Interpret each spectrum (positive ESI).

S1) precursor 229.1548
[229.1548,999][precursor] [116.0707,464][C5H10NO2+] [86.0966,297][C5H12N+] [183.1130,126][C9H15N2O2+ loss of C2H6O] [212.1112,65] [183.1490,54][C10H19N2O+ loss of CH2O2] [211.1079,48] [142.1060,36] [84.0446,31][C4H6NO+]
Result: Ion C11H21N2O3+, likely [M+H]+ of C11H20N2O3; structure open. Likely class: Carboxylic acids and derivatives. Estimated probability 0.95. It comes off at 51 s.
Ranked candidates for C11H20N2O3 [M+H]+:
- Leucylproline, CC(C)CC(N)C(=O)N1CCCC1C(=O)O 0.05
- Pro-ile, CCC(C)C(NC(=O)C1CCCN1)C(=O)O 0.04
- H-Ile-Pro-OH, CCC(C)C(N)C(=O)N1CCCC1C(=O)O 0.04
- something else 0.87

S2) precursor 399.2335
[399.2354,999][precursor] [158.0924,269][C6H12N3O2+] [197.1286,184][C10H17N2O2+] [175.1189,165][C6H15N4O2+] [116.0707,133][C5H10NO2+] [112.0866,75][C5H10N3+] [86.0965,45][C5H12N+] [89.0597,42] [115.0867,39][C5H11N2O+] [311.2097,30] [260.9580,29] [250.9734,26] [225.1223,22] [214.0206,22][C5H4N5O5+]
Result: Ion C17H31N6O5+, likely [M+H]+ of C17H30N6O5; structure open. Likely class: Polypeptides. Estimated probability 0.95. It comes off at 53 s.
Ranked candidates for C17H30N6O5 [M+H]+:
- CC(C)CC(NC(=O)C1CCC(=O)N1)C(=O)NC(CCCN=C(N)N)C(=O)O 0.45
- Pyroglutamylisoleucylarginine, CCC(C)C(NC(=O)C1CCC(=O)N1)C(=O)NC(CCCN=C(N)N)C(=O)O 0.12
- something else 0.43

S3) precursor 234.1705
[130.0864,999][C6H12NO2+] [144.1020,263][C7H14NO2+ loss of C4H10O2] [102.0914,244][C5H12NO+] [84.0810,216][C5H10N+] [88.0395,131][C3H6NO2+] [217.1076,115] [216.1598,69][C11H22NO3+ loss of H2O] [164.9848,67] [192.9797,65] [98.0963,50][C6H12N+] [173.0811,45] [116.1071,44][C6H14NO+]
Result: Ion C11H24NO4+, likely [M+H]+ of C11H23NO4; structure open. Likely class: Carboxylic acids and derivatives. Estimated probability 0.90. It comes off at 55 s.

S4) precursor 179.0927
[137.0822,999][C6H9N4+ loss of C2H2O] [95.0604,235][C5H7N2+ loss of C3H4N2O] [179.0926,121][precursor] [105.0335,57] [120.0556,56][C6H6N3+ loss of C2H5NO]
Result: Ion formula C8H11N4O+; adduct and structure open. Estimated probability 1.00. It comes off at 5 s.

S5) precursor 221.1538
[161.0961,999][C11H13O+ loss of C3H8O] [193.1589,964][C13H21O+ loss of CO] [111.0806,595][C7H11O+] [221.1535,573][precursor] [137.0963,571][C9H13O+ loss of C5H8O] [165.0911,557][C10H13O2+ loss of C4H8] [109.1013,426][C8H13+] [175.1487,410][C13H19+ loss of CH2O2] [121.0648,320][C8H9O+] [153.0910,272][C9H13O2+ loss of C5H8] [133.1012,259][C10H13+ loss of C4H8O2] [105.0700,225][C8H9+] [83.0857,202][C6H11+] [107.0855,183][C8H11+]
Result: Ion formula C14H21O2+; adduct and structure open. Estimated probability 1.00. It comes off at 19 s.

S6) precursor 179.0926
[137.0823,999][C6H9N4+ loss of C2H2O] [95.0605,286][C5H7N2+ loss of C3H4N2O] [179.0931,143][precursor] [105.0335,53] [120.0553,42][C6H6N3+ loss of C2H5NO]
Result: Ion formula C8H11N4O+; adduct and structure open. Estimated probability 1.00. It comes off at 16 s.

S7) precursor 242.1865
[225.1600,999][C12H21N2O2+ loss of NH3] [242.1864,699][precursor] [197.1652,237][C11H21N2O+ loss of CH3NO] [141.1022,136][C7H13N2O+] [84.0809,105][C5H10N+] [86.0965,101][C5H12N+] [129.1022,75][C6H13N2O+] [169.0976,55][C8H13N2O2+ loss of C4H11N] [113.0346,51][C4H5N2O2+] [156.9950,49] [113.1072,47][C6H13N2+]
Result: Ion C12H24N3O2+, likely [M+H]+ of C12H23N3O2; structure open. Estimated probability 0.74. It comes off at 52 s.
Ranked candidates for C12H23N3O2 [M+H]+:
- 3-(4-aminobutyl)-6-(2-methylpropyl)piperazine-2,5-dione, CC(C)CC1NC(=O)C(CCCCN)NC1=O 0.40
- 3-(4-aminobutyl)-6-[(2S)-butan-2-yl]piperazine-2,5-dione, CCC(C)C1NC(=O)C(CCCCN)NC1=O (in silico) 0.10
- something else 0.50

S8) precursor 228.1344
[211.1078,999][C10H15N2O3+ loss of NH3] [141.1022,705][C7H13N2O+ loss of C3H5NO2] [169.0973,156][C8H13N2O2+ loss of C2H5NO] [85.0397,67][C3H5N2O+] [113.1074,67][C6H13N2+]
Result: Ion formula C10H18N3O3+; adduct and structure open. Estimated probability 1.00. It comes off at 56 s.

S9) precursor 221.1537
[193.1587,999][C13H21O+ loss of CO] [161.0961,962][C11H13O+ loss of C3H8O] [221.1539,658][precursor] [111.0805,654][C7H11O+] [137.0961,578][C9H13O+ loss of C5H8O] [175.1484,489][C13H19+ loss of CH2O2] [165.0909,467][C10H13O2+ loss of C4H8] [109.1012,365][C8H13+] [121.0647,292][C8H9O+] [83.0858,265][C6H11+] [153.0910,256][C9H13O2+ loss of C5H8] [133.1011,248][C10H13+ loss of C4H8O2] [107.0858,193][C8H11+] [165.0553,185]
Result: Ion formula C14H21O2+; adduct and structure open. Estimated probability 1.00. It comes off at 25 s.

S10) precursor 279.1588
[149.0234,999][C8H5O3+] [167.0337,210][C8H7O4+] [79.0545,115][C6H7+] [279.1574,106][precursor]
Result: Ion C16H23O4+, likely [M+H]+ of C16H22O4; structure open. Likely class: Benzene and substituted derivatives. Estimated probability 0.96. It comes off at 15 s.
Ranked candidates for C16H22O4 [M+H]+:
- Diisobutyl phthalate, CC(C)COC(=O)c1ccccc1C(=O)OCC(C)C 0.30
- MEHP, CCCCC(CC)COC(=O)c1ccccc1C(=O)O 0.04
- Dibutyl phthalate, CCCCOC(=O)c1ccccc1C(=O)OCCCC 0.04
- Octyl hydrogen phthalate, CCCCCCCCOC(=O)c1ccccc1C(=O)O 0.04
- something else 0.58

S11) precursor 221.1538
[193.1588,999][C13H21O+ loss of CO] [161.0960,878][C11H13O+ loss of C3H8O] [111.0805,668][C7H11O+] [137.0961,589][C9H13O+ loss of C5H8O] [165.0911,541][C10H13O2+ loss of C4H8] [221.1534,525][precursor] [109.1012,406][C8H13+] [175.1484,404][C13H19+ loss of CH2O2] [153.0911,330][C9H13O2+ loss of C5H8] [121.0648,321][C8H9O+] [123.0806,199][C8H11O+ loss of C6H10O] [165.0548,188] [107.0853,178][C8H11+] [119.0855,176][C9H11+]
Result: Ion formula C14H21O2+; adduct and structure open. Estimated probability 1.00. It comes off at 9 s.

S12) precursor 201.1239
[86.0966,999][C5H12N+] [173.1286,743][C8H17N2O2+ loss of CO] [201.1240,649][precursor] [128.1070,280][C7H14NO+ loss of C2H3NO2] [127.0392,180][C6H7O3+ loss of C3H10N2] [109.0284,180][C6H5O2+ loss of C3H12N2O] [183.1131,137][C9H15N2O2+ loss of H2O] [131.9744,129] [155.9746,120] [87.0554,102][C3H7N2O+] [113.9638,94] [159.9695,88] [155.1183,81][C8H15N2O+ loss of CH2O2] [177.9566,79]
Result: Ion formula C9H17N2O3+; adduct and structure open. Likely class: Carboxylic acids and derivatives. Estimated probability 1.00. It comes off at 56 s.

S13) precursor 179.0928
[137.0822,999][C6H9N4+ loss of C2H2O] [95.0605,249][C5H7N2+ loss of C3H4N2O] [179.0932,152][precursor] [105.0337,63] [120.0557,52][C6H6N3+ loss of C2H5NO]
Result: Ion formula C8H11N4O+; adduct and structure open. Estimated probability 1.00. It comes off at 21 s.

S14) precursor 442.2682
[230.1136,999][C9H16N3O4+] [86.0966,115][C5H12N+] [213.0871,100][C9H13N2O4+] [133.0608,74][C4H9N2O3+] [185.1654,64][C10H21N2O+]
Result: Ion C20H36N5O6+, likely [M+H]+ of C20H35N5O6; structure open. Estimated probability 0.98. It comes off at 46 s.
Ranked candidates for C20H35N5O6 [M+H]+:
- CCC(C)C(N)C(=O)NC(C(=O)N1CCCC1C(=O)NC(CC(N)=O)C(=O)O)C(C)C (in silico) 0.10
- CC(C)CC(N)C(=O)NC(C(=O)N1CCCC1C(=O)NC(CC(N)=O)C(=O)O)C(C)C (in silico) 0.07
- something else 0.83

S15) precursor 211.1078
[141.1022,999][C7H13N2O+ loss of C3H2O2] [211.1084,308][precursor] [169.0973,272][C8H13N2O2+ loss of C2H2O] [113.1073,271][C6H13N2+ loss of C4H2O3] [85.0398,233][C3H5N2O+] [113.0346,135][C4H5N2O2+ loss of C6H10O] [96.0808,78][C6H10N+] [149.0597,52][C9H9O2+ loss of CH6N2O]
Result: Ion formula C10H15N2O3+; adduct and structure open. Likely class: Carboxylic acids and derivatives. Estimated probability 0.94. It comes off at 43 s.

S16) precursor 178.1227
[178.1227,999][precursor] [119.0492,410][C8H7O+ loss of C3H9N] [91.0543,121][C7H7+ loss of C4H9NO] [150.0152,18]
Result: Ion formula C11H16NO+; adduct and structure open. Estimated probability 1.00. It comes off at 54 s.
Ranked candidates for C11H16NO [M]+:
- trimethyl(phenacyl)azanium, C[N+](C)(C)CC(=O)c1ccccc1 0.31
- something else 0.69

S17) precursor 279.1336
[116.0707,999][C5H10NO2+ from *N1CCCC1C(=O)O] [136.0757,979][C8H10NO+ tyrosine immonium] [279.1333,252][precursor] [149.0235,82] [262.1075,53][C14H16NO4+ loss of NH3] [91.0543,51][C7H7+ benzyl/tropylium] [119.0493,51][C8H7O+] [114.0552,46][C5H8NO2+ from *N1CCCC1C(=O)O]
Result: Neutral formula C14H18N2O4 ([M+H]+); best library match tyrosyl-proline, SMILES NC(Cc1ccc(O)cc1)C(=O)N1CCCC1C(=O)O. Isomers are not excluded. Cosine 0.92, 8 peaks. It comes off at 47 s.

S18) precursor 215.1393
[116.0707,999][C5H10NO2+ loss of C5H9NO] [215.1397,146][precursor] [86.0966,117][C5H12N+] [127.0866,83][C6H11N2O+ loss of C4H8O2] [197.0921,83]
Result: Ion C10H19N2O3+, likely [M+H]+ of C10H18N2O3; structure open. Likely class: Carboxylic acids and derivatives. Estimated probability 0.92. It comes off at 38 s.

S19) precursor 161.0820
[161.0823,999][precursor] [120.0557,731][C6H6N3+ loss of C2H3N] [93.0449,447][C5H5N2+ loss of C3H4N2] [121.0635,222][C6H7N3+•] [134.0713,163][C7H8N3+ loss of HCN] [96.0445,151] [95.0603,113][C5H7N2+ loss of C3H2N2] [119.0602,108][C7H7N2+ loss of CH2N2] [105.0698,106] [146.0727,104] [133.1013,100] [79.0293,48][C4H3N2+ loss of C4H6N2] [113.0231,46] [111.0553,45]
Result: Ion formula C8H9N4+; adduct and structure open. Estimated probability 0.97. It comes off at 6 s.

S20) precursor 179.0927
[137.0822,999][C6H9N4+ loss of C2H2O] [95.0604,240][C5H7N2+ loss of C3H4N2O] [179.0925,139][precursor] [120.0558,48][C6H6N3+ loss of C2H5NO] [161.0828,44][C8H9N4+ loss of H2O] [105.0335,40]
Result: Ion formula C8H11N4O+; adduct and structure open. Estimated probability 1.00. It comes off at 11 s.

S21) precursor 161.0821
[161.0822,999][precursor] [120.0557,844][C6H6N3+ loss of C2H3N] [93.0448,483][C5H5N2+ loss of C3H4N2] [121.0636,234][C6H7N3+•] [119.0605,152][C7H7N2+ loss of CH2N2] [134.0713,143][C7H8N3+ loss of HCN] [96.0444,143] [95.0604,139][C5H7N2+ loss of C3H2N2] [79.0293,93][C4H3N2+ loss of C4H6N2] [111.0552,80] [105.0699,77] [133.0647,74] [113.0233,72] [107.0603,72][C6H7N2+ loss of C2H2N2]
Result: Ion formula C8H9N4+; adduct and structure open. Estimated probability 1.00. It comes off at 11 s.

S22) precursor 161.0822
[161.0824,999][precursor] [120.0557,948][C6H6N3+ loss of C2H3N] [93.0449,523][C5H5N2+ loss of C3H4N2] [121.0637,257][C6H7N3+•] [95.0604,205][C5H7N2+ loss of C3H2N2] [119.0605,198][C7H7N2+ loss of CH2N2] [96.0445,197] [134.0711,175][C7H8N3+ loss of HCN] [105.0700,157] [113.0234,124] [133.0647,111] [133.1013,111] [146.0730,107] [79.0294,55][C4H3N2+ loss of C4H6N2]
Result: Ion formula C8H9N4+; adduct and structure open. Estimated probability 0.97. It comes off at 27 s.

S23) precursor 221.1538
[161.0961,999][C11H13O+ loss of C3H8O] [193.1587,983][C13H21O+ loss of CO] [221.1535,704][precursor] [111.0806,685][C7H11O+] [165.0912,609][C10H13O2+ loss of C4H8] [137.0964,572][C9H13O+ loss of C5H8O] [175.1484,494][C13H19+ loss of CH2O2] [109.1011,455][C8H13+] [121.0652,395][C8H9O+] [153.0909,376][C9H13O2+ loss of C5H8] [137.0597,246][C8H9O2+ loss of C6H12] [83.0858,230][C6H11+] [133.1015,217][C10H13+ loss of C4H8O2] [119.0857,210][C9H11+]
Result: Ion formula C14H21O2+; adduct and structure open. Estimated probability 1.00. It comes off at 3 s.

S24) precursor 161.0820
[161.0822,999][precursor] [120.0557,840][C6H6N3+ loss of C2H3N] [93.0448,571][C5H5N2+ loss of C3H4N2] [121.0636,284][C6H7N3+•] [119.0605,261][C7H7N2+ loss of CH2N2] [96.0444,193] [95.0606,173][C5H7N2+ loss of C3H2N2] [134.0715,141][C7H8N3+ loss of HCN] [105.0698,111] [133.1009,110] [92.0496,102][C6H6N+ loss of C2H3N3] [113.0232,93] [79.0292,87][C4H3N2+ loss of C4H6N2] [111.0551,85]
Result: Ion formula C8H9N4+; adduct and structure open. Estimated probability 0.97. It comes off at 16 s.

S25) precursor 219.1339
[132.1020,999][C6H14NO2+ loss of C3H5NO2] [173.1286,678][C8H17N2O2+ loss of CH2O2] [86.0966,642][C5H12N+] [219.1344,285][precursor] [87.0439,79] [172.9526,76] [87.0554,74][C3H7N2O+]
Result: [M+H]+ of C9H18N2O4. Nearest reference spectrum Serylleucine, C(=O)(NC(CC(C)C)C(=O)O)C(N)CO; the fit is partial, so an isomer is as likely. (Organic acids and derivatives > Carboxylic acids and derivatives). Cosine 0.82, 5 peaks. It comes off at 48 s.

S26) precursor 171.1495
[171.1493,999][precursor] [89.0711,620][C3H9N2O+ loss of C6H10] [83.0858,281][C6H11+ loss of C3H8N2O] [97.1015,217][C7H13+ loss of C2H6N2O] [125.0965,73][C8H13O+ loss of CH6N2] [107.0859,53][C8H11+ loss of CH8N2O] [95.0856,31][C7H11+ loss of C2H8N2O] [97.0652,30][C6H9O+ loss of C3H10N2]
Result: Ion C9H19N2O+, likely [M+H]+ of C9H18N2O; structure open. Estimated probability 0.89. It comes off at 25 s.
Ranked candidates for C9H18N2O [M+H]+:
- 3-Cyclohexyl-1,1-dimethylurea, CN(C)C(=O)NC1CCCCC1 0.25
- 1-Cyclohexyl-3-ethylurea, CCNC(=O)NC1CCCCC1 0.05
- something else 0.70

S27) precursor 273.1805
[160.0969,999][C7H14NO3+] [140.1434,543][C9H18N+] [273.1806,409][precursor] [86.0966,140][C5H12N+] [88.0394,117][C3H6NO2+] [114.0915,90][C6H12NO+]
Result: Best ion formula, uncertain: C13H25N2O4+. Likely class: Carboxylic acids and derivatives. Estimated probability 0.53. It comes off at 49 s.

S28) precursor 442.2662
[230.1135,999][C9H16N3O4+] [213.0871,133][C9H13N2O4+] [86.0965,115][C5H12N+] [185.1649,74][C10H21N2O+] [133.0606,74][C4H9N2O3+]
Result: Ion C20H36N5O6+, likely [M+H]+ of C20H35N5O6; structure open. Estimated probability 0.98. It comes off at 49 s.
Ranked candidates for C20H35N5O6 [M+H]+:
- CCC(C)C(N)C(=O)NC(C(=O)N1CCCC1C(=O)NC(CC(N)=O)C(=O)O)C(C)C (in silico) 0.10
- CC(C)CC(N)C(=O)NC(C(=O)N1CCCC1C(=O)NC(CC(N)=O)C(=O)O)C(C)C (in silico) 0.07
- something else 0.83

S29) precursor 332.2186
[149.0599,999][C9H9O2+] [86.0966,864][C5H12N+] [185.1650,740][C10H21N2O+] [213.1598,273][C11H21N2O2+] [199.1801,127][C11H23N2O+] [105.0337,103][C7H5O+] [308.9010,50] [314.2076,44][C15H28N3O4+ loss of H2O]
Result: Ion C15H30N3O5+, likely [M+H]+ of C15H29N3O5; structure open. Estimated probability 0.96. It comes off at 57 s.

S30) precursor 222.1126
[222.1127,999][precursor] [144.0809,775][C10H10N+ loss of C2H6O3] [176.1070,446][C11H14NO+ loss of CH2O2] [178.1229,306][C11H16NO+ loss of CO2] [119.0492,244][C8H7O+] [120.0808,218][C8H10N+] [163.0388,177][C9H7O3+ loss of C3H9N] [91.0541,126][C7H7+] [162.0908,76][C10H12NO+ loss of C2H4O2] [204.1383,56] [117.0701,53][C9H9+] [135.0437,52][C8H7O2+ loss of C4H9NO] [194.1172,51][C11H16NO2+ loss of CO] [103.0543,50][C8H7+]
Result: Ion formula C12H16NO3+; adduct and structure open. Likely class: Carboxylic acids and derivatives. Estimated probability 1.00. It comes off at 53 s.

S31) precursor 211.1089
[149.0598,999][C9H9O2+ loss of CH6N2O] [141.1023,995][C7H13N2O+ loss of C3H2O2] [105.0336,712][C7H5O+] [211.1120,232] [85.0398,228][C3H5N2O+] [113.1072,210][C6H13N2+ loss of C4H2O3] [169.0973,203][C8H13N2O2+ loss of C2H2O] [169.9900,135] [113.0344,128][C4H5N2O2+ loss of C6H10O] [84.0811,75][C5H10N+] [95.0853,75][C7H11+] [146.9739,68] [183.1132,58][C9H15N2O2+ loss of CO] [81.0702,54][C6H9+]
Result: Ion formula C10H15N2O3+; adduct and structure open. Likely class: Carboxylic acids and derivatives. Estimated probability 0.94. It comes off at 49 s.
Ranked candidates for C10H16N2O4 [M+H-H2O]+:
- CC(C)CC1NC(=O)C(CC(=O)O)NC1=O 0.29
- something else 0.71

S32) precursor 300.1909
[140.1434,999][C9H18N+] [300.1911,397][precursor] [187.1077,294][C8H15N2O3+] [283.1654,233][C14H23N2O4+ loss of NH3] [183.1128,103][C9H15N2O2+] [84.0811,94][C5H10N+] [86.0965,84][C5H12N+] [89.0598,76] [90.0550,53][C3H8NO2+] [133.0859,42]
Result: C14H26N3O4+ fits the precursor and fragments; [M+H]+ of C14H25N3O4. Structure not assigned. It comes off at 53 s.

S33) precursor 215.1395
[169.1336,999][C9H17N2O+ loss of CH2O2] [215.1398,634][precursor] [141.1022,609][C7H13N2O+ loss of C3H6O2] [141.0659,599][C6H9N2O2+ loss of C4H10O] [197.1285,501][C10H17N2O2+ loss of H2O] [86.0965,362][C5H12N+] [85.0397,183][C3H5N2O+] [101.0710,181][C4H9N2O+] [187.1435,180][C9H19N2O2+ loss of CO] [113.0708,165][C5H9N2O+] [156.1020,116][C8H14NO2+ loss of C2H5NO] [128.1066,93][C7H14NO+ loss of C3H5NO2] [141.1387,92][C8H17N2+ loss of C2H2O3] [170.0809,69][C8H12NO3+ loss of C2H7N]
Result: Ion C10H19N2O3+, likely [M+H]+ of C10H18N2O3; structure open. Estimated probability 0.94. It comes off at 49 s.
Ranked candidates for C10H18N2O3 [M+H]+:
- CC(C)CC1NC(=O)C(C(C)O)NC1=O 0.20
- 3-butan-2-yl-6-(1-hydroxyethyl)piperazine-2,5-dione, CCC(C)C1NC(=O)C(C(C)O)NC1=O (in silico) 0.08
- something else 0.72

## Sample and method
Species: Amycolatopsis
Mass spectrometer: Q-Exactive
Preparation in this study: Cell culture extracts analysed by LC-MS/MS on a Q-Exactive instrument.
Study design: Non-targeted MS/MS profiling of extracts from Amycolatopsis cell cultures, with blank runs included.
Material: cell culture extract
Method: Q-Exactive LC-MS/MS
Dataset: Amycolatopsis Extracts
Keywords: Amycolatopsis, LC-MS/MS, extracts
Accession: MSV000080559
